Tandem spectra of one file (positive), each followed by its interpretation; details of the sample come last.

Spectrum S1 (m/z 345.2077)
big peaks [25-100%]: 345.2110 [C21H29O4+ (precursor)]; 299.2008 [C20H27O2+ loss of CH2O2]; 269.1903 [C19H25O+ loss of C2H4O3]; 161.1327 [C12H17+]; 161.0965 [C11H13O+]; 159.1171 [C12H15+] | mid-size peaks [5-25%]: 327.2032; 327.1622; 309.1848 [C21H25O2+ loss of 2 H2O]; 281.1904 [C20H25O+ loss of CH2O2 + H2O]; 271.2059 [C19H27O+ loss of C2H2O3]; 270.1972; 263.1813; 253.1958 [C19H25+ loss of C2H4O4]; 251.1806 [C19H23+ loss of C2H6O4]; 173.0969 [C12H13O+]; 171.1171 [C13H15+]; 160.1249; 157.1022 [C12H13+]; 149.0964 [C10H13O+]; 147.1170 [C11H15+]; 145.1018 [C11H13+]; 133.1021 [C10H13+]; 123.0805 [C8H11O+]; 121.1020 [C9H13+]; 119.0863 [C9H11+]; 109.0654 [C7H9O+]; 105.0708 [C8H9+]
ID: Ion formula C21H29O4+; adduct and structure open. Likely class: Steroids and steroid derivatives. tR 5.1 min.

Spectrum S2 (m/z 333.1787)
big peaks [25-100%]: 333.1786 [C16H26N2NaO4+ (precursor)]; 236.1259 [C11H19NNaO3+ loss of C5H7NO] | mid-size peaks [5-25%]: 301.1189; 255.1126; 218.1160 [C11H17NNaO2+] | small peaks [0-5%]: 138.0524
ID: C16H26N2NaO4+; most likely C16H26N2O4 as [M+Na]+. No structure assigned. tR 5.3 min.

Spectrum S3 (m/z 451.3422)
big peaks [25-100%]: 433.3314 [C27H45O4+ loss of H2O]; 99.0810 [C6H11O+] | mid-size peaks [5-25%]: 289.2152; 287.2006; 271.2061; 269.1905; 253.1955; 251.1800; 157.1010 [C12H13+]; 127.1120 [C8H15O+]; 109.1018 [C8H13+]; 81.0706 [C6H9+] | small peaks [0-5%]: 415.3198; 397.3087; 379.2990; 299.2367; 197.1329; 173.1327; 171.1171 [C13H15+]; 159.1173; 149.1327 [C11H17+]; 147.1173; 145.1013 [C11H13+]; 135.1170 [C10H15+]; 121.1015 [C9H13+]; 115.0758; 107.0860; 95.0861 [C7H11+]
ID: Ion formula C27H47O5+; adduct and structure open. Likely class: Steroids and steroid derivatives. tR 5.3 min.

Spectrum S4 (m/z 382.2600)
big peaks [25-100%]: 329.2112 [C21H29O3+ loss of 2 H2O + NH3]; 253.1949 [C19H25+] | mid-size peaks [5-25%]: 382.2629 [C21H36NO5+ (precursor)]; 347.2227 [C21H31O4+ loss of H2O + NH3]; 311.2008 [C21H27O2+ loss of H9NO3]; 293.1908 [C21H25O+ loss of H11NO4]; 283.2058 [C20H27O+ loss of CH9NO4]; 265.1946; 254.2033 [C19H26+•]; 233.1173; 163.1116 [C11H15O+]; 159.1171 [C12H15+]; 147.1171 [C11H15+]; 145.1015 [C11H13+] | small peaks [0-5%]: 255.2109; 211.1480; 183.1186; 161.1328; 157.1018; 155.0849; 135.1169; 133.1015; 131.0703; 121.1017; 119.0858; 109.1019; 107.0863; 91.9224
ID: C21H36NO5+; most likely C21H32O5 as [M+NH4]+. No structure assigned. Likely class: Steroids and steroid derivatives. tR 5.3 min.

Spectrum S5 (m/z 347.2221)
big peaks [25-100%]: 329.2115 [C21H29O3+ loss of H2O]; 254.2029 [C19H26+•]; 253.1952 [C19H25+ loss of C2H6O4]; 163.1119 [C11H15O+]; 159.1172 [C12H15+]; 147.1169 [C11H15+]; 145.1013 [C11H13+] | mid-size peaks [5-25%]: 347.2214 [C21H31O4+ (precursor)]; 311.2003 [C21H27O2+ loss of 2 H2O]; 283.2063 [C20H27O+ loss of CH2O2 + H2O]; 271.2065 [C19H27O+ loss of C2H4O3]; 265.1959 [C20H25+ loss of CH6O4]; 255.2110 [C19H27+ loss of C2H4O4]; 239.1801 [C18H23+]; 233.1171 [C14H17O3+]; 173.1324 [C13H17+]; 171.1169 [C13H15+]; 161.1327 [C12H17+]; 157.1014 [C12H13+]; 135.1171 [C10H15+]; 133.1015 [C10H13+]; 131.0858 [C10H11+]; 121.1014 [C9H13+]; 119.0856 [C9H11+]; 107.0861 [C8H11+]; 105.0703 [C8H9+]; 93.0705 [C7H9+]; 91.0550 [C7H7+]
ID: Ion formula C21H31O4+; adduct and structure open. Likely class: Steroids and steroid derivatives. tR 5.3 min.

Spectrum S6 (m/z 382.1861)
big peaks [25-100%]: 364.1757 [C19H26NO6+ loss of H2O]; 346.1650 [C19H24NO5+ loss of 2 H2O]; 304.1545 [C17H22NO4+ loss of C2H6O3] | mid-size peaks [5-25%]: 382.1840 [C19H28NO7+ (precursor)]; 328.1546 [C19H22NO4+ loss of 3 H2O]; 302.1749 [C18H24NO3+ loss of CH4O4]; 286.1446 [C17H20NO3+ loss of C2H8O4]; 208.0607 [C10H10NO4+]; 190.0502 [C10H8NO3+]; 148.0394 [C8H6NO2+]; 138.0552 [C7H8NO2+]; 120.0444 [C7H6NO+] | small peaks [0-5%]: 346.2079; 322.1649; 300.1605; 268.1334; 174.0554; 163.1123; 150.0551; 149.0965; 145.1013; 135.1169; 130.0657; 121.1012; 107.0859; 95.0862; 94.0655
ID: C19H28NO7+; most likely C19H27NO7 as [M+H]+. No structure assigned. tR 5.6 min.
Possible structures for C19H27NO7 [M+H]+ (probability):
- O=C(O)CCCCCCCC(O)C(CC(=O)O)Nc1ccc(C(=O)O)cc1 (in silico): 0.11
- other: 0.89

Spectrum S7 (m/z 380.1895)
big peaks [25-100%]: 380.1893 [C20H30NO4S+ (precursor)]; 133.0320 [C5H9O2S+] | mid-size peaks [5-25%]: 362.1786 [C20H28NO3S+ loss of H2O]; 248.1648 [C15H22NO2+]; 230.1544 [C15H20NO+]; 87.0269 [C4H7S+] | small peaks [0-5%]: 105.0373; 85.0290
ID: C20H30NO4S+; most likely C20H29NO4S as [M+H]+. No structure assigned. tR 5.8 min.
Possible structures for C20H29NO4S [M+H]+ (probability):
- C=C1CCC2C(CNC(CCSC)C(=O)O)C(=O)OC2C2C(=C)CCC12: 0.43
- other: 0.57

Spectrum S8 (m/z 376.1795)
big peaks [25-100%]: 282.1697 [C15H24NO4+ loss of C2H6O2S]; 227.1279 [C12H19O4+]; 191.1068 [C12H15O2+]; 181.1225 [C11H17O2+]; 163.1120 [C11H15O+]; 150.0587 [C5H12NO2S+]; 111.0445 [C6H7O2+]; 104.0534 [C4H10NS+] | mid-size peaks [5-25%]: 376.1838 [C17H30NO6S+ (precursor)]; 358.1689 [C17H28NO5S+ loss of H2O]; 330.1737 [C16H28NO4S+ loss of CH2O2]; 264.1599 [C15H22NO3+]; 209.1176 [C12H17O3+]; 173.0968 [C12H13O+]; 153.1277 [C10H17O+]; 145.1014 [C11H13+]; 135.1172 [C10H15+]; 133.0318 [C5H9O2S+]; 121.1016 [C9H13+]; 111.0810 [C7H11O+]; 109.1016 [C8H13+]; 83.0500 [C5H7O+] | small peaks [0-5%]: 310.1652 [C16H24NO5+ loss of CH6OS]; 292.1544 [C16H22NO4+ loss of CH8O2S]; 227.1506; 149.0965; 147.1165 [C11H15+]; 93.0703 [C7H9+]
ID: C17H30NO6S+; most likely C17H29NO6S as [M+H]+. No structure assigned. Likely class: Carboxylic acids and derivatives. tR 5.9 min.
Possible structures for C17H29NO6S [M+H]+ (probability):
- CSCCC(NC(=O)CCC(=O)CCCCCCCC(=O)O)C(=O)O (in silico): 0.11
- CSCCC(NC(=O)CCCCCCCC(=O)CCC(=O)O)C(=O)O (in silico): 0.07
- other: 0.82

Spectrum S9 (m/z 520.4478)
big peaks [25-100%]: 520.4476 [C31H58N3O3+ (precursor)]; 503.4216 [C31H55N2O3+ loss of NH3] | mid-size peaks [5-25%]: 485.4098 [C31H53N2O2+ loss of H2O + NH3]; 432.3475 [C27H46NO3+ loss of C4H12N2]; 414.3370; 396.3261; 133.0861; 89.0605 | small peaks [0-5%]: 449.3725; 431.3645 [C27H47N2O2+ loss of C4H11NO]; 413.3540; 400.7904; 321.3525; 310.0397; 310.0102; 180.1025 [C10H14NO2+]; 177.1119; 114.0926; 112.0762 [C6H10NO+]; 89.9560; 80.0301
ID: C31H58N3O3+; most likely C31H57N3O3 as [M+H]+. No structure assigned. Likely class: Steroids and steroid derivatives. tR 6.2 min.
Possible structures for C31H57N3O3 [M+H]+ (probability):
- CC(CCC(=O)NCCCCNCCCN)C1CCC2C3CCC4CC(O)CCC4(C)C3CC(O)C12C (in silico): 0.05
- CC(CCC(=O)NCCCNCCCCN)C1CCC2C3CC(O)C4CC(O)CCC4(C)C3CCC12C (in silico): 0.04
- CC(CCC(=O)NCCCNCCCCN)C1CCC2C3C(O)CC4CCCCC4(C)C3CC(O)C12C (in silico): 0.03
- other: 0.88

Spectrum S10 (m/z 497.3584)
big peaks [25-100%]: 497.3575 [C27H49N2O6+ (precursor)] | mid-size peaks [5-25%]: 479.3479 [C27H47N2O5+ loss of H2O]; 461.3377 [C27H45N2O4+ loss of 2 H2O]; 307.2385 [C18H31N2O2+]; 293.2230 [C17H29N2O2+]; 133.0322 | small peaks [0-5%]: 479.2663; 451.2436; 443.3267 [C27H43N2O3+ loss of 3 H2O]; 365.2516; 364.2486 [C21H34NO4+]; 348.8075; 347.2414; 323.2318; 305.2214; 292.9566; 289.2271 [C18H29N2O+]; 247.2168 [C16H27N2+]; 237.1596 [C13H21N2O2+]; 219.1494 [C13H19N2O+]; 191.1547 [C12H19N2+]; 153.1061; 134.0353; 132.1047; 103.9176; 91.9235; 87.0269
ID: Best ion formula, uncertain: C27H49N2O6+. tR 6.6 min.

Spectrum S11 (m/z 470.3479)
big peaks [25-100%]: 417.3002 [C26H41O4+ loss of 2 H2O + NH3]; 399.2898 [C26H39O3+ loss of H9NO3]; 381.2791 [C26H37O2+ loss of H11NO4] | mid-size peaks [5-25%]: 363.2684; 355.2635 [C24H35O2+]; 345.2574; 261.1851; 257.1902 [C18H25O+]; 247.1695 [C16H23O2+]; 239.1790; 235.1692 [C15H23O2+]; 225.1641 [C17H21+]; 211.1483 [C16H19+]; 207.1381 [C13H19O2+]; 203.1432 [C14H19O+]; 199.1482 [C15H19+]; 187.1483 [C14H19+]; 185.1327 [C14H17+]; 177.1277 [C12H17O+]; 161.1327 [C12H17+]; 159.1169 [C12H15+]; 147.1169 [C11H15+]; 145.1012 [C11H13+]; 133.1014 [C10H13+]; 121.1015 [C9H13+]; 119.0858 [C9H11+]; 107.0860 [C8H11+]; 95.0850 [C7H11+]
ID: C26H48NO6+; most likely C26H44O6 as [M+NH4]+. No structure assigned. Likely class: Steroids and steroid derivatives. tR 7.0 min.
Possible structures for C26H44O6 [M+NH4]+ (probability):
- CCC1C(O)C2C(CC(O)C3(C)C2CC(O)C3C(C)CCC(=O)O)C2(C)CCC(O)CC12: 0.10
- CCC1C(O)C2C(CC(O)C3(C)C(CCC(CO)C(=O)O)CCC23)C2(C)CCC(O)CC12: 0.03
- CCC1C(O)C2C(CC(O)C3(C)C(C(C)CC(O)C(=O)O)CCC23)C2(C)CCC(O)CC12: 0.03
- CC(O)C1C(O)C2C(CC(O)C3(C)C(C(C)CCC(=O)O)CCC23)C2(C)CCC(O)CC12 (in silico): 0.03
- other: 0.81

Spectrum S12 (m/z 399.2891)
big peaks [25-100%]: 399.2898 [C26H39O3+ (precursor)]; 381.2789 [C26H37O2+ loss of H2O]; 363.2682 [C26H35O+ loss of 2 H2O]; 261.1853 [C17H25O2+]; 247.1695 [C16H23O2+]; 225.1638 [C17H21+]; 211.1483 [C16H19+]; 133.1014 [C10H13+]; 119.0860 [C9H11+]; 107.0860 [C8H11+] | mid-size peaks [5-25%]: 257.1903 [C18H25O+]; 243.1745 [C17H23O+]; 229.1591 [C16H21O+]; 203.1432 [C14H19O+]; 187.1483 [C14H19+]; 185.1323 [C14H17+]; 183.1171 [C14H15+]; 177.1279 [C12H17O+]; 161.1328 [C12H17+]; 159.1168 [C12H15+]; 147.1170 [C11H15+]; 145.1013 [C11H13+]; 121.1016 [C9H13+]; 109.1016 [C8H13+]; 105.0704 [C8H9+]; 95.0861 [C7H11+]; 93.0705; 81.0706
ID: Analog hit: 3-Dehydrocholic acid | CC(CCC(=O)O)C1CCC2C3C(O)CC4CC(=O)CCC4(C)C3CC(O)C12C | [M+H-2H2O]+ | delta +28.0313 | +C2H4. Ion formula C26H39O3+. The formula is firmer than the structure. Co-elutes with S11, which gives this ion as a fragment: possibly formed in the source. tR 7.0 min.

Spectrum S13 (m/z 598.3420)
big peaks [25-100%]: 208.0642 [C7H14NO4S+]; 162.0585 [C6H12NO2S+] | mid-size peaks [5-25%]: 355.2631 [C24H35O2+]; 133.0322 [C5H9O2S+]; 114.0556 [C5H8NO2+] | small peaks [0-5%]: 598.3399 [C31H52NO8S+ (precursor)]; 319.2415; 245.1532; 88.0399 [C3H6NO2+]
ID: C31H52NO8S+; most likely C31H51NO8S as [M+H]+. No structure assigned. Likely class: Steroids and steroid derivatives. tR 7.3 min.
Possible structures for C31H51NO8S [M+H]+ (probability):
- CSCCC(NCC(=O)OC1CCC2(C)C(C1)CC(O)C1C2CC(O)C2(C)C(C(C)CCC(=O)O)CCC12)C(=O)O (in silico): 0.17
- other: 0.83

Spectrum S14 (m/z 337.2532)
big peaks [25-100%]: 337.2544 [C24H33O+ (precursor)]; 319.2422 [C24H31+ loss of H2O]; 227.1433 [C16H19O+]; 209.1327 [C16H17+] | mid-size peaks [5-25%]: 293.2260; 211.1485 [C16H19+]; 183.1171 [C14H15+]; 85.0653 [C5H9O+] | small peaks [0-5%]: 256.1972; 253.1958; 237.1638; 227.1782; 227.1206; 223.1486 [C17H19+]; 199.1488; 177.9300; 171.1167 [C13H15+]; 159.1173; 157.1011 [C12H13+]; 155.0854; 145.1014; 143.0859; 91.9244; 81.0707
ID: Best ion formula, uncertain: C24H33O+. tR 7.5 min.

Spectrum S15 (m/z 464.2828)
big peaks [25-100%]: 464.2835 [C26H42NO4S+ (precursor)]; 332.2586 [C21H34NO2+]; 133.0320 [C5H9O2S+] | mid-size peaks [5-25%]: 314.2483 [C21H32NO+]; 87.0269 [C4H7S+] | small peaks [0-5%]: 446.2730 [C26H40NO3S+ loss of H2O]; 310.0364; 105.0374 [C4H9OS+]; 85.0291
ID: Best ion formula, uncertain: C26H42NO4S+. tR 8.0 min.

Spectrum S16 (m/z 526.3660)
big peaks [25-100%]: 142.0266 [C2H9NO4P+] | mid-size peaks [5-25%]: 385.3464 [C27H45O+]; 161.1327 [C12H17+]; 149.1327 [C11H17+]; 147.1170 [C11H15+]; 135.1171 [C10H15+]; 109.1017 [C8H13+]; 95.0861 [C7H11+]; 81.0706 [C6H9+] | small peaks [0-5%]: 367.3354; 257.2260; 243.2106 [C18H27+]; 215.1799 [C16H23+]; 203.1798 [C15H23+]; 189.1641 [C14H21+]; 175.1484 [C13H19+]; 159.1170 [C12H15+]; 133.1015 [C10H13+]; 123.1173 [C9H15+]; 121.1015 [C9H13+]; 119.0857 [C9H11+]; 107.0860 [C8H11+]; 105.0704 [C8H9+]; 93.0704 [C7H9+]; 83.0862 [C6H11+]
ID: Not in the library, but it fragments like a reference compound (CC(C)CCCC(C)C1CCC2C3CC=C4CC(OP(=O)(O)OCCN)CCC4(C)C3CCC12C) offset by +15.9949 = +O. Ion C29H53NO5P+, neutral C29H52NO5P. Probably an extra oxygen (hydroxylated or oxidized form); the site is not known. tR 8.5 min.

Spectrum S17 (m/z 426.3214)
big peaks [25-100%]: 426.3219 [C24H44NO5+ (precursor)]; 126.0554 [C6H8NO2+] | mid-size peaks [5-25%]: 408.3119 [C24H42NO4+ loss of H2O]; 108.0449 [C6H6NO+] | small peaks [0-5%]: 89.0604
ID: Ion formula C24H44NO5+; adduct and structure open. tR 9.1 min.

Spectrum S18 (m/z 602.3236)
big peaks [25-100%]: 602.3246 [C30H49N3NaO6S+ (precursor)]; 473.2813 [C25H42N2NaO3S+] | mid-size peaks [5-25%]: 557.3034 [C29H46N2NaO5S+ loss of CH3NO]; 262.9235 | small peaks [0-5%]: 585.2990 [C30H46N2NaO6S+ loss of NH3]; 584.3173; 527.2963 [C30H43N2O4S+ loss of H6NNaO2]; 509.2813 [C28H42N2NaO3S+ loss of C2H7NO3]; 416.2601; 380.7599; 330.9096; 330.0716; 313.0471; 285.0536; 279.0590; 278.0747; 257.9513; 251.0623 [C13H12N2NaS+]; 221.0521; 209.0548 [C7H10N2NaO4+]; 201.0311; 199.8560; 194.9363; 184.0051 [C5H7NNaO3S+]; 163.8300; 152.0318 [C5H7NNaO3+]; 94.8625; 81.0706 [C6H9+]
ID: C30H49N3NaO6S+; most likely C30H49N3O6S as [M+Na]+. No structure assigned. Likely class: Carboxylic acids and derivatives. tR 9.3 min.
Possible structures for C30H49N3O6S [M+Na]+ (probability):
- CC(C)=CCCC(C)=CCCC(C)=CCCC(C)=CCSCC(NC(=O)CCC(N)C(=O)O)C(=O)NCC(=O)O: 0.44
- CC(C)=CCCC(C)=CCCC(C)=CCCC(C)=CCNC(CCC(=O)NC(CS)C(=O)NCC(=O)O)C(=O)O: 0.05
- other: 0.51

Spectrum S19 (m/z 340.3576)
big peaks [25-100%]: 340.3577 [C22H46NO+ (precursor)]; 155.1432 [C10H19O+] | mid-size peaks [5-25%]: 186.2219 [C12H28N+]; 99.0810 [C6H11O+] | small peaks [0-5%]: 95.0863; 85.0657
ID: Ion formula C22H46NO+; adduct and structure open. tR 9.3 min.

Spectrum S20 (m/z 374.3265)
big peaks [25-100%]: 374.3270 [C21H44NO4+ (precursor)]; 356.3159 [C21H42NO3+ loss of H2O]; 326.3058 [C20H40NO2+ loss of CH4O2]; 310.3103 [C20H40NO+ loss of CH2O2 + H2O]; 132.0659 [C5H10NO3+]; 86.0607 [C4H8NO+] | mid-size peaks [5-25%]: 338.3054 [C21H40NO2+ loss of 2 H2O]; 328.3210 [C20H42NO2+ loss of CH2O2]; 312.2915 [C19H38NO2+ loss of C2H6O2]; 284.2957 [C18H38NO+ loss of C3H6O3]; 282.3152; 280.2996 [C19H38N+ loss of C2H6O4]; 109.1018 [C8H13+]; 102.0555 [C4H8NO2+]; 95.0861 [C7H11+]; 90.0557 [C3H8NO2+]; 83.0861 [C6H11+]; 81.0708 [C6H9+] | small peaks [0-5%]: 356.2740; 292.3000 [C20H38N+ loss of CH6O4]; 266.2835; 123.1179; 112.1122 [C7H14N+]; 104.0710 [C4H10NO2+]; 97.1020 [C7H13+]; 91.9204; 89.0606
ID: C21H44NO4+; most likely C21H43NO4 as [M+H]+. No structure assigned. Likely class: Carboxylic acids and derivatives. tR 9.4 min.
Possible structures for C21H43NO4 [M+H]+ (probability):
- CCCCCCCCCCCCCCCC(O)C(CO)NC(C)C(=O)O (in silico): 0.20
- other: 0.80

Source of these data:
Organism: Mus musculus
Acquired on: Q Exactive
Health: healthy
Method: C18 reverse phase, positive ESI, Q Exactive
Extract: methanol-water (4:1)
Treatment: iron-deficient diet
Time: day 75
Material: feces
Study: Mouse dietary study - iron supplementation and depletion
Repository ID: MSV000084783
